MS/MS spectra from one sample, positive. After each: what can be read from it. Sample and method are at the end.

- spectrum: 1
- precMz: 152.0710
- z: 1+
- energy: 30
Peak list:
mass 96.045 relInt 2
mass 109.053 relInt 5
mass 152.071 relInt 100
The ion is C8H10NO2+. (p = 1.00). Elutes at 308 s.
Structure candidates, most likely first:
  1-(3-hydroxypyridin-1-ium-1-yl)propan-2-one, CC(=O)C[n+]1cccc(O)c1 as [M]+ (0.16)
  1-(2-oxopropyl)pyridin-4-one, CC(=O)Cn1ccc(=O)cc1 as [M+H]+ (0.08)
  Acetaminophen, CC(=O)Nc1ccc(O)cc1 as [M+H]+ (0.04)
  none of these (0.72)

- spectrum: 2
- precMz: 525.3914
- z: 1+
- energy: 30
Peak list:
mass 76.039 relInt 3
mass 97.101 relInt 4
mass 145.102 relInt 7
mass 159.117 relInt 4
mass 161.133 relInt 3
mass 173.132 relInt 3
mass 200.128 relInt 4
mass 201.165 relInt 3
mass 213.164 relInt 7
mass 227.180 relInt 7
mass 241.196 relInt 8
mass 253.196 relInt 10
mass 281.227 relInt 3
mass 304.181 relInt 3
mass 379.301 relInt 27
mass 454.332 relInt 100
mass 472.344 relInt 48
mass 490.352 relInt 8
Fragments: 472.344 C29H46NO4+, 454.332 C29H44NO3+, 379.301 C27H39O+, 253.196 C19H25+, 241.196 C18H25+, 145.102 C11H13+. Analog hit: trihydroxycholestanoic acid | CC(CCCC(C)C1CCC2C3C(O)CC4CC(O)CCC4(C)C3CC(O)C12C)C(=O)O | [M+NH4]+ | delta +57.0215 | +C2H3NO. Formula C29H49NO6, [M+NH4]+. The scaffold is a hypothesis. Elutes at 310 s.

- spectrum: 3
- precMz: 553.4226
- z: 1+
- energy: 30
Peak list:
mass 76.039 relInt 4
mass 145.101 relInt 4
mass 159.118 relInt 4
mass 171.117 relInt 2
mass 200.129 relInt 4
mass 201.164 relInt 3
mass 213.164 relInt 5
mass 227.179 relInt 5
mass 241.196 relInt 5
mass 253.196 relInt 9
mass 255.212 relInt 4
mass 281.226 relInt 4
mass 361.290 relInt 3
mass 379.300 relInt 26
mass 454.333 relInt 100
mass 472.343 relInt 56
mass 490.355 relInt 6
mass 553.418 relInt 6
Main product ions: 472.343 C29H46NO4+, 454.333 C29H44NO3+, 253.196 C19H25+. Ion C31H57N2O6+, likely [M+NH4]+ of C31H53NO6; structure open. Likely class: Steroids and steroid derivatives. (p = 0.96). Elutes at 310 s.

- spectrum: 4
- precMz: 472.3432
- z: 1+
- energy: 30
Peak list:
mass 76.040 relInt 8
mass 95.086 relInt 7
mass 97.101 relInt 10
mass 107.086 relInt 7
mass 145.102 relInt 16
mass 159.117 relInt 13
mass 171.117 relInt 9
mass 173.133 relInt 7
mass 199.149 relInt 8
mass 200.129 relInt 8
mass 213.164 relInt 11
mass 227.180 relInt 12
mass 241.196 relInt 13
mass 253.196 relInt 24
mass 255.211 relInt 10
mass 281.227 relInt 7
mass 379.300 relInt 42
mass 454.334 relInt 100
Fragment formulas: 454.334 C29H44NO3+, 379.300 C27H39O+, 253.196 C19H25+, 241.196 C18H25+, 159.117 C12H15+, 145.102 C11H13+. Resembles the [M+H-2H2O]+ spectrum of glycocholic acid (CC(CCC(=O)NCC(=O)O)C1CCC2C3C(O)CC4CC(O)CCC4(C)C3CC(O)C12C, m/z 430.2952); the precursor differs by +C3H6. That gives C29H46NO4+. The scaffold is a hypothesis. Co-elutes with scan 2, which gives this ion as a fragment: possibly formed in the source. Elutes at 310 s.

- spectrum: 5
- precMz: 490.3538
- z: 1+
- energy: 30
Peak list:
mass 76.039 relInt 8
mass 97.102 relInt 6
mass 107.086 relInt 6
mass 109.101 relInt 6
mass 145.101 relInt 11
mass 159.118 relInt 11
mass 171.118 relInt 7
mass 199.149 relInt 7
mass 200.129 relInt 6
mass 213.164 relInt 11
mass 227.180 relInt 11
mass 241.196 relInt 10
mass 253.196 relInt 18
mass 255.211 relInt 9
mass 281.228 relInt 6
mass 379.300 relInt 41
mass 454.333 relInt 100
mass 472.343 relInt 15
Assigned ions: 472.343 C29H46NO4+, 454.333 C29H44NO3+, 379.300 C27H39O+, 253.196 C19H25+. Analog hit: glycocholic acid | CC(CCC(=O)NCC(=O)O)C1CCC2C3C(O)CC4CC(O)CCC4(C)C3CC(O)C12C | [M+H-H2O]+ | delta +42.0470 | +C3H6. Ion formula C29H48NO5+. Treat the relationship as a lead only. Elutes at 311 s.

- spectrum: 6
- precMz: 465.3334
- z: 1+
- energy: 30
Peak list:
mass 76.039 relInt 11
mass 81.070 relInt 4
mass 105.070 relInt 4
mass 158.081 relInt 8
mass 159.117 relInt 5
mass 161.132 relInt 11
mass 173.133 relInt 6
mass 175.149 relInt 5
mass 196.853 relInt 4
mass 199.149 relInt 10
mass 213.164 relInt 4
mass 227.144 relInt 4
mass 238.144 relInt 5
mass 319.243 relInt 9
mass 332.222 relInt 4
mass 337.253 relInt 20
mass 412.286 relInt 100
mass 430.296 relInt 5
Fragments: 412.286 C26H38NO3+, 337.253 C24H33O+, 161.132 C12H17+, 76.039 C2H6NO2+. The ion is C26H45N2O5+. Likely class: Steroids and steroid derivatives. (p = 0.99). Elutes at 314 s.
Structure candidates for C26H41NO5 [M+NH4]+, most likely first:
  CC(CCC(=O)NCC(=O)O)C1CCC2C3C(O)C=C4CC(O)CCC4(C)C3CCC12C (0.37)
  none of these (0.63)

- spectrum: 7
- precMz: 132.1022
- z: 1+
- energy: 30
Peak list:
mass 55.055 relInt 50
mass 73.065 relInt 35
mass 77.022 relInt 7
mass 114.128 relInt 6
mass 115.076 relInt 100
Fragments: 115.076 C6H11O2+, 73.065 C4H9O+, 55.055 C4H7+. The ion is C6H14NO2+. (p = 0.99). Elutes at 315 s.

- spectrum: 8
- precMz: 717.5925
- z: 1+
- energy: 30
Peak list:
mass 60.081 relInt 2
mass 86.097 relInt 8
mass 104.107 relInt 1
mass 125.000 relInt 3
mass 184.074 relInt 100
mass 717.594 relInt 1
Fragments: 184.074 C5H15NO4P+, 86.097 C5H12N+. SM 35:1;O2, C40H81N2O6P, [M+H]+; sphingomyelin by its class-specific fragments. Elutes at 319 s.

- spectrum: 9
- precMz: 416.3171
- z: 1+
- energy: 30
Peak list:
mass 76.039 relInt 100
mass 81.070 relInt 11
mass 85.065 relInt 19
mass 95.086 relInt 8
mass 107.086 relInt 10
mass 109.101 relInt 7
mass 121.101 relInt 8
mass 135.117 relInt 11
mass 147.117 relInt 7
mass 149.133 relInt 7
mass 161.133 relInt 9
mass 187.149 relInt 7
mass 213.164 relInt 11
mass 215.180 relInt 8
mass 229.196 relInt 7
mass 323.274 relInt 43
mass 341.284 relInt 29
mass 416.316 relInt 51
Fragment formulas: 341.284 C24H37O+, 323.274 C24H35+, 85.065 C5H9O+, 76.039 C2H6NO2+. The ion is C26H42NO3+. Likely class: Steroids and steroid derivatives. (p = 1.00). Elutes at 320 s.

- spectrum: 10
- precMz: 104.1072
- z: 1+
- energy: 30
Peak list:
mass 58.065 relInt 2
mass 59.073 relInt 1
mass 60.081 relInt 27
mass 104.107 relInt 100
Main product ions: 60.081 C3H10N+, 58.065 C3H8N+. The ion is C5H14NO+. Likely class: Organonitrogen compounds. Possibly formed in the source. (p = 1.00). Elutes at 322 s.

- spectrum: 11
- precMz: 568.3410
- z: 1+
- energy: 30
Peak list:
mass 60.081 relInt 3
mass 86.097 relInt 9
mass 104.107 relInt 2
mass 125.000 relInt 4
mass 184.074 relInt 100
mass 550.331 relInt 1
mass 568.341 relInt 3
Marker ions: 184.074 phosphocholine head group, 104.107 choline. [M+H]+ of LPC 22:6, C30H50NO7P; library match, given at the level the spectrum supports. Double-bond position and branching are not determined. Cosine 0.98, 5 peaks. Elutes at 325 s.

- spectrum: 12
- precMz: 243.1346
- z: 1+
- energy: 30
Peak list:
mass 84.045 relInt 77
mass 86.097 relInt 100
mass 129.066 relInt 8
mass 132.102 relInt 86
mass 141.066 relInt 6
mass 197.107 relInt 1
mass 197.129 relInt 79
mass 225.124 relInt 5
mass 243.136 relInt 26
Peaks explained: 197.129 C10H17N2O2+, 132.102 C6H14NO2+, 86.097 C5H12N+, 84.045 C4H6NO+. The ion is C11H19N2O4+. Likely class: Carboxylic acids and derivatives. Possibly formed in the source. (p = 1.00). Elutes at 326 s.

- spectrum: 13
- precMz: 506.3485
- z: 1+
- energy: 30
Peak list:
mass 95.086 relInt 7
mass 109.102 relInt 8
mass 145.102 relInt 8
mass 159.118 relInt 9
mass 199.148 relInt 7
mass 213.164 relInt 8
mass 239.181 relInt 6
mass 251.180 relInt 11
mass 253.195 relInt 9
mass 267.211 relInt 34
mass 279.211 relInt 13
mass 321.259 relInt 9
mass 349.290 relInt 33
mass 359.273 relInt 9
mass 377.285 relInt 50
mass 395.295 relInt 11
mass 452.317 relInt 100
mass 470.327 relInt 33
Peaks explained: 452.317 C29H42NO3+, 377.285 C27H37O+, 267.211 C20H27+. Ion C29H48NO6+, likely [M+H]+ of C29H47NO6; structure open. Likely class: Steroids and steroid derivatives. (p = 0.88). Elutes at 326 s.

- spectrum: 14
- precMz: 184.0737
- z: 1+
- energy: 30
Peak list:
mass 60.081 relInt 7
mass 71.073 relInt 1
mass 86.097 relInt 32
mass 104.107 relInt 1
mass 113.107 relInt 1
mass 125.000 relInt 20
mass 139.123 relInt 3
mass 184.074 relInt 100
Assigned ions: 125.000 C2H6O4P+, 86.097 C5H12N+, 60.081 C3H10N+. The ion is C5H15NO4P+. (p = 1.00). Elutes at 331 s.

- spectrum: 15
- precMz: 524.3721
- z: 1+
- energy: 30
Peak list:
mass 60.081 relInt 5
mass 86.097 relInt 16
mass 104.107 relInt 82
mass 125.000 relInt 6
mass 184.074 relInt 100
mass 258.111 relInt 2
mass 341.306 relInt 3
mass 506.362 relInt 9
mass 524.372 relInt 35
Fragments: 506.362 C26H53NO6P+, 184.074 C5H15NO4P+, 104.107 C5H14NO+, 86.097 C5H12N+. Fragments are those of a lysophosphatidylcholine. Mass fits LPC 18:0, C26H54NO7P, as [M+H]+. The spectrum gives chain length, not branching or attachment site. Elutes at 333 s.

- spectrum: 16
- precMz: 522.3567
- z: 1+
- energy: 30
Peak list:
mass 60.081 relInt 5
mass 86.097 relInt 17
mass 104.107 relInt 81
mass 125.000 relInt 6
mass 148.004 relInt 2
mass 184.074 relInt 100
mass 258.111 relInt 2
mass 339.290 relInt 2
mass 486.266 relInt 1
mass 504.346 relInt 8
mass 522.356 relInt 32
Peaks explained: 504.346 C26H51NO6P+, 184.074 C5H15NO4P+, 104.107 C5H14NO+, 86.097 C5H12N+. Level 3: LPC 18:1 | C26H52NO7P | [M+H]+. Elutes at 333 s.

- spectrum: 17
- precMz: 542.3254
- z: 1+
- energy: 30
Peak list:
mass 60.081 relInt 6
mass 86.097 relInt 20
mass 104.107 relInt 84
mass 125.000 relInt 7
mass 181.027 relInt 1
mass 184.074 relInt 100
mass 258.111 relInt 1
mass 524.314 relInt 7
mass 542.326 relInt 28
Peaks explained: 184.074 C5H15NO4P+, 125.000 C2H6O4P+, 104.107 C5H14NO+, 86.097 C5H12N+. Fragments are those of a lysophosphatidylcholine. Mass fits LPC 20:5, C28H48NO7P, as [M+H]+. Double-bond position and branching are not determined. Elutes at 335 s.

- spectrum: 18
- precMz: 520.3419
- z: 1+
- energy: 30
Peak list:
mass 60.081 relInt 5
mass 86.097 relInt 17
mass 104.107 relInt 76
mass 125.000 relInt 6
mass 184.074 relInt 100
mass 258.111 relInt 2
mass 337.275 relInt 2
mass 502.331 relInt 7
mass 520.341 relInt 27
Peaks explained: 502.331 C26H49NO6P+, 184.074 C5H15NO4P+, 104.107 C5H14NO+, 86.097 C5H12N+. Lipid: LPC 18:2 (C26H50NO7P, [M+H]+). Double-bond position and branching are not determined. Elutes at 335 s.

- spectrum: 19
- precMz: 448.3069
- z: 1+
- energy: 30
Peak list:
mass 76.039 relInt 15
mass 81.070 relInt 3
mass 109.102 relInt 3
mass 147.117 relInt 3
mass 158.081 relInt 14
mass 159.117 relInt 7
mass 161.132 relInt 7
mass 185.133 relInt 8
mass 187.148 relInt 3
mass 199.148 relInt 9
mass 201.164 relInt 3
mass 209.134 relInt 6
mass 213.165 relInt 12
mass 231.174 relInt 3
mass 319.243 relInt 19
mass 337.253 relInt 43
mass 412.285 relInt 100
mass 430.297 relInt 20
Main product ions: 430.297 C26H40NO4+, 412.285 C26H38NO3+, 337.253 C24H33O+. [M+H-H2O]+, C26H43NO6, CC(CCC(=O)NCC(=O)O)C1CCC2C3C(O)CC4CC(O)CCC4(C)C3CC(O)C12C, glycocholic acid [level 2] Isomers are not excluded. Belongs to Steroids and steroid derivatives. Elutes at 335 s.

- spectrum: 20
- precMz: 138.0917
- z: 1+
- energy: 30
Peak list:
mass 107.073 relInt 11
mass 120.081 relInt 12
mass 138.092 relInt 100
Ion C8H12NO+, likely [M+H]+ of C8H11NO; structure open. Likely class: Pyridines and derivatives. (p = 0.98). Elutes at 335 s.
Structure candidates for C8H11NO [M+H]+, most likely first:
  2-(6-methyl-3-pyridinyl)ethanol, Cc1ccc(CCO)cn1 (0.11)
  none of these (0.89)

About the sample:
Acquired on: Thermo Q Exactive Plus Orbitrap
Run type: pooled QC
Method: HILIC, positive mode
This injection: material: Jejunum
Project: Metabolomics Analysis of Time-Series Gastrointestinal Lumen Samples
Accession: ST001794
